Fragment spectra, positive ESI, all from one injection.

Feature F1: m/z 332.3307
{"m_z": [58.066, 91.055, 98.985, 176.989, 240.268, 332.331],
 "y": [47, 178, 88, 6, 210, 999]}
[M]+ of C23H42N: Benzyl-dimethyl-tetradecylammonium, CCCCCCCCCCCCCC[N+](C)(C)Cc1ccccc1, or an isomer much like it. Likely class: Benzene and substituted derivatives. Estimated probability 0.97. tR 12.1 min.
Peak assignments: 58.066 C3H8N+; 91.055 C7H7+; 240.268 C16H34N+ loss of C7H8; 332.331 C23H42N+ precursor
Ranked candidates for C23H42N [M]+: Benzyl-dimethyl-tetradecylammonium, CCCCCCCCCCCCCC[N+](C)(C)Cc1ccccc1, p=0.97; not listed, p=0.03

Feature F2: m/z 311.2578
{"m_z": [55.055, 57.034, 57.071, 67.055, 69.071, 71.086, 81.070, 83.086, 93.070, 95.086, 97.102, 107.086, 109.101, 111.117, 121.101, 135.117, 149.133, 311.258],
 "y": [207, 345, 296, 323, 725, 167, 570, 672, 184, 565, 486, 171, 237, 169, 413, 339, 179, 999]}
The ion is C19H35O3+. Likely class: Glycerolipids. Estimated probability 1.00. tR 12.1 min.
Peak assignments: 55.055 C4H7+; 57.034 C3H5O+; 57.071 C4H9+; 67.055 C5H7+; 69.071 C5H9+; 71.086 C5H11+; 81.070 C6H9+; 83.086 C6H11+; 93.070 C7H9+; 95.086 C7H11+; 97.102 C7H13+; 107.086 C8H11+; 109.101 C8H13+; 111.117 C8H15+; 121.101 C9H13+; 135.117 C10H15+; 149.133 C11H17+; 311.258 C19H35O3+ precursor

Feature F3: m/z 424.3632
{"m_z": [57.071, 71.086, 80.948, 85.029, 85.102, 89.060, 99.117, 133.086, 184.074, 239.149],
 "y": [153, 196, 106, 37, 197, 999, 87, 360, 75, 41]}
[M+NH4]+ of C22H46O6: Laureth-5, CCCCCCCCCCCCOCCOCCOCCOCCOCCO, or an isomer much like it. Estimated probability 0.91. tR 12.2 min.
Peak assignments: 57.071 C4H9+; 71.086 C5H11+; 85.102 C6H13+; 99.117 C7H15+; 239.149 C10H23O6+
Ranked candidates for C22H46O6 [M+NH4]+: Laureth-5, CCCCCCCCCCCCOCCOCCOCCOCCOCCO, p=0.34; CCCCCC(C)CCCCCOCCOCCOCCOCCOCCO, p=0.07; CCCCCCCCC(C)CCOCCOCCOCCOCCOCCO, p=0.06; CCCCCCC(C)CCCCOCCOCCOCCOCCOCCO, p=0.03; not listed, p=0.50

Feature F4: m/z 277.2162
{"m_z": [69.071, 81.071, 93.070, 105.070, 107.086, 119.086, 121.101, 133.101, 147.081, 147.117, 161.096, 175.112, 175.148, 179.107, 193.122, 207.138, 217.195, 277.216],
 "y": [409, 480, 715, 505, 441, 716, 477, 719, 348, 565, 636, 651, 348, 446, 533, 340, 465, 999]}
The ion is C18H29O2+. Estimated probability 1.00. tR 12.2 min.
Peak assignments: 69.071 C5H9+; 81.071 C6H9+; 93.070 C7H9+; 105.070 C8H9+; 107.086 C8H11+; 119.086 C9H11+; 121.101 C9H13+; 133.101 C10H13+; 147.081 C10H11O+; 147.117 C11H15+; 161.096 C11H13O+; 175.112 C12H15O+; 175.148 C13H19+; 179.107 C11H15O2+ loss of C7H14; 193.122 C12H17O2+ loss of C6H12; 207.138 C13H19O2+ loss of C5H10; 217.195 C16H25+ loss of C2H4O2; 277.216 C18H29O2+ precursor

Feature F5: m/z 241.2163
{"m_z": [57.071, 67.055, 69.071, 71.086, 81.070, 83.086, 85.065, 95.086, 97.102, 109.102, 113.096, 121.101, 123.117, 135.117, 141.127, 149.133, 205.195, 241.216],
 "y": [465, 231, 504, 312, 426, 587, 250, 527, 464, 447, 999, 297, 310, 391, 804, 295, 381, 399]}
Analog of FA 16:1; mass difference -14.0157, -CH2. Likely C15H28O2, observed as [M+H]+. Most simply one CH2 fewer (demethylated form or lower homolog), position undetermined. The scaffold is a hypothesis. tR 12.2 min.
Peak assignments: 57.071 C4H9+; 67.055 C5H7+; 69.071 C5H9+; 71.086 C5H11+; 81.070 C6H9+; 83.086 C6H11+; 85.065 C5H9O+; 95.086 C7H11+; 97.102 C7H13+; 109.102 C8H13+; 113.096 C7H13O+; 121.101 C9H13+; 123.117 C9H15+; 141.127 C9H17O+; 205.195 C15H25+ loss of 2 H2O; 241.216 C15H29O2+ precursor

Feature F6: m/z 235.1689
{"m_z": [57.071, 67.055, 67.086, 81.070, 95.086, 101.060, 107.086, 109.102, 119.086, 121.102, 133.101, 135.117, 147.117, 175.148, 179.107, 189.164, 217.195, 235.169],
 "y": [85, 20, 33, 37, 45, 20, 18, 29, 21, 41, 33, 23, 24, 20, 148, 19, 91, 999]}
C15H23O2+; most likely C15H22O2 as [M+H]+. No structure assigned. Estimated probability 0.96. tR 12.4 min.
Peak assignments: 57.071 C4H9+; 67.055 C5H7+; 81.070 C6H9+; 95.086 C7H11+; 101.060 C5H9O2+; 107.086 C8H11+; 109.102 C8H13+; 119.086 C9H11+; 121.102 C9H13+; 133.101 C10H13+; 135.117 C10H15+; 147.117 C11H15+ loss of C4H8O2; 175.148 C13H19+ loss of C2H4O2; 179.107 C11H15O2+ loss of C4H8; 189.164 C14H21+ loss of CH2O2; 235.169 C15H23O2+ precursor
Ranked candidates for C15H22O2 [M+H]+: 3,5-Ditert-butyl-4-hydroxybenzaldehyde, CC(C)(C)c1cc(C=O)cc(C(C)(C)C)c1O, p=0.22; 3,5-Di-tert-butylsalicylaldehyde, CC(C)(C)c1cc(C=O)c(O)c(C(C)(C)C)c1, p=0.13; 3,5-Di-tert-butylbenzoic acid, CC(C)(C)c1cc(C(=O)O)cc(C(C)(C)C)c1, p=0.04; not listed, p=0.61

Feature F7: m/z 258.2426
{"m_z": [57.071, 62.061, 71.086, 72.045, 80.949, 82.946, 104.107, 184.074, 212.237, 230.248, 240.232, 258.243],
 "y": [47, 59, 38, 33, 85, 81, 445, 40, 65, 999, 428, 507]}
C15H32NO2+; most likely C15H31NO2 as [M+H]+. No structure assigned. Estimated probability 0.85. tR 12.4 min.
Peak assignments: 57.071 C4H9+; 62.061 C2H8NO+; 104.107 C5H14NO+; 212.237 C14H30N+ loss of CH2O2; 230.248 C14H32NO+ loss of CO; 240.232 C15H30NO+ loss of H2O; 258.243 C15H32NO2+ precursor

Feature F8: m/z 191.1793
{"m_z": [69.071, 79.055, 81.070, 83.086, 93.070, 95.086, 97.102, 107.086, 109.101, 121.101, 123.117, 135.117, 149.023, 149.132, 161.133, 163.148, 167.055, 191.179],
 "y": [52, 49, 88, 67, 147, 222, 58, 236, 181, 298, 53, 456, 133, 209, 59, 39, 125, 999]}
The ion is C14H23+. Estimated probability 1.00. tR 12.5 min.
Peak assignments: 69.071 C5H9+; 79.055 C6H7+; 81.070 C6H9+; 83.086 C6H11+; 93.070 C7H9+ loss of C7H14; 95.086 C7H11+ loss of C7H12; 97.102 C7H13+ loss of C7H10; 107.086 C8H11+ loss of C6H12; 109.101 C8H13+ loss of C6H10; 121.101 C9H13+ loss of C5H10; 123.117 C9H15+ loss of C5H8; 135.117 C10H15+ loss of C4H8; 149.132 C11H17+ loss of C3H6; 161.133 C12H17+ loss of C2H6; 163.148 C12H19+ loss of C2H4; 191.179 C14H23+ precursor

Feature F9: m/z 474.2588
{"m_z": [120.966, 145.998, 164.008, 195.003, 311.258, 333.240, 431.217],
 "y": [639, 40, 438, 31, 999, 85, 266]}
C21H42NNaO7P+; most likely C21H42NO7P as [M+Na]+. No structure assigned. Likely class: Glycerophospholipids. Estimated probability 0.99. tR 12.5 min.
Peak assignments: 164.008 C2H8NNaO4P+; 311.258 C17H36NaO3+; 431.217 C19H37NaO7P+ loss of C2H5N

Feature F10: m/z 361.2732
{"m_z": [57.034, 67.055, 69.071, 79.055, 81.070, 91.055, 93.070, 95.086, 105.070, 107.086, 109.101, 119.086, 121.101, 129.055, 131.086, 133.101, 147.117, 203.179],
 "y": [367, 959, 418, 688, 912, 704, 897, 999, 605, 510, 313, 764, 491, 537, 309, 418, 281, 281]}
The ion is C23H37O3+. Estimated probability 1.00. tR 12.5 min.
Peak assignments: 57.034 C3H5O+; 67.055 C5H7+; 69.071 C5H9+; 79.055 C6H7+; 81.070 C6H9+; 91.055 C7H7+; 93.070 C7H9+; 95.086 C7H11+; 105.070 C8H9+; 107.086 C8H11+; 109.101 C8H13+; 119.086 C9H11+; 121.101 C9H13+; 129.055 C6H9O3+; 131.086 C10H11+; 133.101 C10H13+; 147.117 C11H15+; 203.179 C15H23+

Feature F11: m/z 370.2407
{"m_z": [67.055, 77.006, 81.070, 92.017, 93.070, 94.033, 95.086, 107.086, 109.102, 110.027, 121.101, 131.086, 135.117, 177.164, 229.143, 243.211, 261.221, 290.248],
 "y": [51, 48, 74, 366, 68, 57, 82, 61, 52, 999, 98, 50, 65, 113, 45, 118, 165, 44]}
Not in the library, but it fragments like FA 18:3 amide of taurine offset by -15.9949 = -O. So [M+H]+ of C20H35NO3S. Most simply one oxygen fewer (a deoxy form), position undetermined. The link is tentative. tR 12.6 min.
Peak assignments: 81.070 C6H9+; 92.017 C2H6NOS+; 93.070 C7H9+; 95.086 C7H11+; 107.086 C8H11+; 109.102 C8H13+; 110.027 C2H8NO2S+; 121.101 C9H13+; 131.086 C10H11+; 135.117 C10H15+; 177.164 C13H21+; 243.211 C18H27+; 261.221 C18H29O+

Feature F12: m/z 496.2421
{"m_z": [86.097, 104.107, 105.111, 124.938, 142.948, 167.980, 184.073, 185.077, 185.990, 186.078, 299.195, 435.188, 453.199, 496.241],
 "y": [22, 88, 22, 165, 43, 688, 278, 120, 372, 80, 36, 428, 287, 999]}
Not annotated. tR 12.6 min.

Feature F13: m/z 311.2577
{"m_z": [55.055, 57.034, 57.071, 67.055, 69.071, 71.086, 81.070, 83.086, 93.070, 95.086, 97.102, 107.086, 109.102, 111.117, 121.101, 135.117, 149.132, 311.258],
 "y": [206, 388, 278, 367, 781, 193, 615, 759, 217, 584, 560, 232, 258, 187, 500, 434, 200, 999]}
The ion is C19H35O3+. Estimated probability 1.00. tR 12.6 min.
Peak assignments: 55.055 C4H7+; 57.034 C3H5O+; 57.071 C4H9+; 67.055 C5H7+; 69.071 C5H9+; 71.086 C5H11+; 81.070 C6H9+; 83.086 C6H11+; 93.070 C7H9+; 95.086 C7H11+; 97.102 C7H13+; 107.086 C8H11+; 109.102 C8H13+; 111.117 C8H15+; 121.101 C9H13+; 135.117 C10H15+; 149.132 C11H17+; 311.258 C19H35O3+ precursor

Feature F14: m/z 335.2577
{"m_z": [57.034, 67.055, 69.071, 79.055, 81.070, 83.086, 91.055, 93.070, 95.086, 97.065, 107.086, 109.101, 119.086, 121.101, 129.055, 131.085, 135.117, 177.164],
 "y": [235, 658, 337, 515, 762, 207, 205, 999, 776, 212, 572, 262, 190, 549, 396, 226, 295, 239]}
The ion is C21H35O3+. Estimated probability 1.00. tR 12.6 min.
Peak assignments: 57.034 C3H5O+; 67.055 C5H7+; 69.071 C5H9+; 79.055 C6H7+; 81.070 C6H9+; 83.086 C6H11+; 91.055 C7H7+; 93.070 C7H9+; 95.086 C7H11+; 97.065 C6H9O+; 107.086 C8H11+; 109.101 C8H13+; 119.086 C9H11+; 121.101 C9H13+; 129.055 C6H9O3+; 131.085 C10H11+; 135.117 C10H15+; 177.164 C13H21+

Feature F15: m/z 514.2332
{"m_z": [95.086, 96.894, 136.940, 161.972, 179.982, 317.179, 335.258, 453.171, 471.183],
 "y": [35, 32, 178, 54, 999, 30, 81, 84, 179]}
Not annotated. tR 12.7 min.

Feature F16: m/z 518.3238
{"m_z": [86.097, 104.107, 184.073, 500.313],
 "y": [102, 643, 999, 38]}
lysophosphatidylcholine; LPC 18:3; C26H48NO7P; [M+H]+. tR 12.7 min.
Peak assignments: 86.097 C5H12N+; 104.107 C5H14NO+; 184.073 C5H15NO4P+

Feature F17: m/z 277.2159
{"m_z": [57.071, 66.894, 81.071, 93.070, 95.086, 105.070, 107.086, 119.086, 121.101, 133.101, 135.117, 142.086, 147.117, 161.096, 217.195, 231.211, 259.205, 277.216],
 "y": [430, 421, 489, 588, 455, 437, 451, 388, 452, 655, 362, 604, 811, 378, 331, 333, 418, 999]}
The ion is C18H29O2+. Estimated probability 1.00. tR 12.7 min.
Peak assignments: 57.071 C4H9+; 81.071 C6H9+; 93.070 C7H9+; 95.086 C7H11+; 105.070 C8H9+; 107.086 C8H11+; 119.086 C9H11+; 121.101 C9H13+; 133.101 C10H13+; 135.117 C10H15+; 147.117 C11H15+; 161.096 C11H13O+; 217.195 C16H25+ loss of C2H4O2; 231.211 C17H27+ loss of CH2O2; 259.205 C18H27O+ loss of H2O; 277.216 C18H29O2+ precursor

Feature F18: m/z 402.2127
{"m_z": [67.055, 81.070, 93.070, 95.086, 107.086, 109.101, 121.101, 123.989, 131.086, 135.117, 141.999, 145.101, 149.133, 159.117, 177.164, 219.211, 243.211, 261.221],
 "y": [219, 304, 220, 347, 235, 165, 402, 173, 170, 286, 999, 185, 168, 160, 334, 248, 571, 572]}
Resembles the [M+H]+ spectrum of FA 18:3 amide of taurine (m/z 386.2360); the precursor differs by +S -O. Ion C20H36NO3S2+, neutral C20H35NO3S2. The link is tentative. tR 12.7 min.
Peak assignments: 81.070 C6H9+; 93.070 C7H9+; 95.086 C7H11+; 107.086 C8H11+; 109.101 C8H13+; 121.101 C9H13+; 123.989 C2H6NOS2+; 131.086 C10H11+; 135.117 C10H15+; 141.999 C2H8NO2S2+; 145.101 C11H13+; 149.133 C11H17+; 159.117 C12H15+; 177.164 C13H21+; 219.211 C16H27+; 243.211 C18H27+; 261.221 C18H29O+

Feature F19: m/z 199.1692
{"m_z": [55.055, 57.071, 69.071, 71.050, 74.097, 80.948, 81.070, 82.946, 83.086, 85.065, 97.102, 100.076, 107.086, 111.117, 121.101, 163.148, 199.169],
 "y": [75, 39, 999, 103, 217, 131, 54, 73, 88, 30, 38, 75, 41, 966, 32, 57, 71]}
The ion is C12H23O2+. Estimated probability 1.00. tR 12.7 min.
Peak assignments: 55.055 C4H7+; 69.071 C5H9+; 71.050 C4H7O+; 81.070 C6H9+; 83.086 C6H11+; 107.086 C8H11+ loss of C4H12O2; 111.117 C8H15+ loss of C4H8O2; 163.148 C12H19+ loss of 2 H2O; 199.169 C12H23O2+ precursor

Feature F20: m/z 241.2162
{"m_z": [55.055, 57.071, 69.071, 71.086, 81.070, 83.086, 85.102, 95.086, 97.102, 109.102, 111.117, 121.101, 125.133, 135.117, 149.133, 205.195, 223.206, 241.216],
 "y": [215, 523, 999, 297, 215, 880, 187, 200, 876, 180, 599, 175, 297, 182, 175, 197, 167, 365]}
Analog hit: FA 14:1 | [M+H]+ | delta +14.0157 | +CH2. That gives C15H28O2 ([M+H]+). Likely change: one more CH2 (methylated form or homolog). The link is tentative. tR 12.9 min.
Peak assignments: 55.055 C4H7+; 57.071 C4H9+; 69.071 C5H9+; 71.086 C5H11+; 81.070 C6H9+; 83.086 C6H11+; 85.102 C6H13+; 95.086 C7H11+; 97.102 C7H13+; 109.102 C8H13+; 111.117 C8H15+; 121.101 C9H13+; 125.133 C9H17+; 205.195 C15H25+ loss of 2 H2O; 223.206 C15H27O+ loss of H2O; 241.216 C15H29O2+ precursor

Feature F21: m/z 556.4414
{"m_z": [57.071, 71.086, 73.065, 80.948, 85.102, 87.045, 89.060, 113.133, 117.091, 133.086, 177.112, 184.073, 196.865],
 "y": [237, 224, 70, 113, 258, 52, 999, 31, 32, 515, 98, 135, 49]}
C28H62NO9+; most likely C28H58O9 as [M+NH4]+. No structure assigned. Likely class: Organooxygen compounds. Estimated probability 0.97. tR 13.0 min.
Peak assignments: 57.071 C4H9+; 71.086 C5H11+; 73.065 C4H9O+; 85.102 C6H13+; 87.045 C4H7O2+; 89.060 C4H9O2+; 133.086 C6H13O3+; 177.112 C8H17O4+; 184.073 C9H12O4+•
Ranked candidates for C28H58O9 [M+NH4]+: Octaethylene glycol monododecyl ether, CCCCCCCCCCCCOCCOCCOCCOCCOCCOCCOCCOCCO, p=0.57; not listed, p=0.43

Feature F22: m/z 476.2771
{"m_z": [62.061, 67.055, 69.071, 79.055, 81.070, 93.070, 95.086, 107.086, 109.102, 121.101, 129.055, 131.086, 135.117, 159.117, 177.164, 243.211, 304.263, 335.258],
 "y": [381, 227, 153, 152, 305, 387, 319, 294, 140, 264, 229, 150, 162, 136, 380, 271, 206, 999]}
[M+H]+ of LPE 18:3, C23H42NO7P (rule-based lipid annotation). Double-bond position and branching are not determined. tR 13.1 min.
Peak assignments: 62.061 C2H8NO+; 67.055 C5H7+; 69.071 C5H9+; 79.055 C6H7+; 81.070 C6H9+; 93.070 C7H9+; 95.086 C7H11+; 107.086 C8H11+; 109.102 C8H13+; 121.101 C9H13+; 129.055 C6H9O3+; 131.086 C10H11+; 135.117 C10H15+; 159.117 C12H15+; 177.164 C13H21+; 243.211 C18H27+

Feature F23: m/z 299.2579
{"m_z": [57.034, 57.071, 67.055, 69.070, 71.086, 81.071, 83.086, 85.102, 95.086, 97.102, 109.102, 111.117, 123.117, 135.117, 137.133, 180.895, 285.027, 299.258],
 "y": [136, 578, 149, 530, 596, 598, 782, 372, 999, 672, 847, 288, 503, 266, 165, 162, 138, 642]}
The ion is C18H35O3+. Likely class: Fatty Acyls. Estimated probability 1.00. tR 13.1 min.
Peak assignments: 57.034 C3H5O+; 57.071 C4H9+; 67.055 C5H7+; 69.070 C5H9+; 71.086 C5H11+; 81.071 C6H9+; 83.086 C6H11+; 85.102 C6H13+; 95.086 C7H11+; 97.102 C7H13+; 109.102 C8H13+; 111.117 C8H15+; 123.117 C9H15+; 135.117 C10H15+; 137.133 C10H17+; 299.258 C18H35O3+ precursor

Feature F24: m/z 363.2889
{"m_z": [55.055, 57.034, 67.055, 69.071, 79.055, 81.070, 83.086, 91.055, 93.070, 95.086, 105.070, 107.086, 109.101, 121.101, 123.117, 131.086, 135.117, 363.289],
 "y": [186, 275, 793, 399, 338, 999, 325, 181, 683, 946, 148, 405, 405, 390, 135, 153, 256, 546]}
The ion is C23H39O3+. Estimated probability 1.00. tR 13.1 min.
Peak assignments: 55.055 C4H7+; 57.034 C3H5O+; 67.055 C5H7+; 69.071 C5H9+; 79.055 C6H7+; 81.070 C6H9+; 83.086 C6H11+; 91.055 C7H7+; 93.070 C7H9+; 95.086 C7H11+; 105.070 C8H9+; 107.086 C8H11+; 109.101 C8H13+; 121.101 C9H13+; 123.117 C9H15+; 131.086 C10H11+; 135.117 C10H15+; 363.289 C23H39O3+ precursor

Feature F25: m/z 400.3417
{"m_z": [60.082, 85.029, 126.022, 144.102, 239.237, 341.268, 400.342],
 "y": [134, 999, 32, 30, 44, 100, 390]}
The ion is C23H46NO4+. Likely class: Fatty Acyls. Estimated probability 1.00. tR 13.2 min.
Peak assignments: 60.082 C3H10N+; 85.029 C4H5O2+; 239.237 C16H31O+; 400.342 C23H46NO4+ precursor

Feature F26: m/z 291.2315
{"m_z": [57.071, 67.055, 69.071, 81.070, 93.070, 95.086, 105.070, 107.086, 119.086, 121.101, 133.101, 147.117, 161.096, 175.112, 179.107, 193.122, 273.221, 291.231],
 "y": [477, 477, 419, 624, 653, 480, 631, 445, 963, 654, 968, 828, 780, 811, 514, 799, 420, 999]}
The ion is C19H31O2+. Estimated probability 1.00. tR 13.2 min.
Peak assignments: 57.071 C4H9+; 67.055 C5H7+; 69.071 C5H9+; 81.070 C6H9+; 93.070 C7H9+; 95.086 C7H11+; 105.070 C8H9+; 107.086 C8H11+; 119.086 C9H11+; 121.101 C9H13+; 133.101 C10H13+; 147.117 C11H15+; 161.096 C11H13O+; 175.112 C12H15O+; 179.107 C11H15O2+; 193.122 C12H17O2+ loss of C7H14; 273.221 C19H29O+ loss of H2O; 291.231 C19H31O2+ precursor

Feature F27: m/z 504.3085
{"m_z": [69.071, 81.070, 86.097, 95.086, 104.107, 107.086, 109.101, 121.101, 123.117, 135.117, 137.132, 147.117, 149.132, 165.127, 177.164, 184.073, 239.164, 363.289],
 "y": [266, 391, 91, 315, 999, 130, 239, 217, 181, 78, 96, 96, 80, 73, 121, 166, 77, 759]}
The ion is C25H47NO7P+. Likely class: Glycerophospholipids. Estimated probability 1.00. tR 13.2 min.
Peak assignments: 69.071 C5H9+; 81.070 C6H9+; 86.097 C5H12N+; 95.086 C7H11+; 104.107 C5H14NO+; 107.086 C8H11+; 109.101 C8H13+; 121.101 C9H13+; 123.117 C9H15+; 135.117 C10H15+; 137.132 C10H17+; 147.117 C11H15+; 149.132 C11H17+; 165.127 C11H17O+; 177.164 C13H21+; 184.073 C5H15NO4P+

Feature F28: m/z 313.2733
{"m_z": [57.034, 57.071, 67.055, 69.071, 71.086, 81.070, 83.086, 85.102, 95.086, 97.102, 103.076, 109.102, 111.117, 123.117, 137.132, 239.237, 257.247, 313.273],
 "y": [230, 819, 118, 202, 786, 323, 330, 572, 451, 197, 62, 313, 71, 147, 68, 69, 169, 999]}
[M+H-H2O]+ of MG 16:0, C19H38O4. Estimated probability 0.91. tR 13.2 min.
Peak assignments: 57.034 C3H5O+; 57.071 C4H9+; 67.055 C5H7+; 69.071 C5H9+; 71.086 C5H11+; 81.070 C6H9+; 83.086 C6H11+; 85.102 C6H13+; 95.086 C7H11+; 97.102 C7H13+; 103.076 C5H11O2+; 109.102 C8H13+; 111.117 C8H15+; 123.117 C9H15+; 137.132 C10H17+; 239.237 C16H31O+ loss of C3H6O2; 257.247 C16H33O2+ loss of C3H4O; 313.273 C19H37O3+ precursor

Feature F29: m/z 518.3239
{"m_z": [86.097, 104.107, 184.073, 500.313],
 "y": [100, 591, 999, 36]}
Fragments are those of a lysophosphatidylcholine. Mass fits LPC 18:3, C26H48NO7P, as [M+H]+. tR 13.3 min.
Peak assignments: 86.097 C5H12N+; 104.107 C5H14NO+; 184.073 C5H15NO4P+

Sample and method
Study organism: Bathymodiolus antarcticus|1684310
Acquired on: Q Exactive
Preparation in this study: Gill filament tissue extracts analysed by UPLC-MS/MS on a Q Exactive.
Sample: material: gill filament
Project: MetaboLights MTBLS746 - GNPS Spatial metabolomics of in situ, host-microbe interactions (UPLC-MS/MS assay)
Tags: GNPS Metabolomics MetaboLights
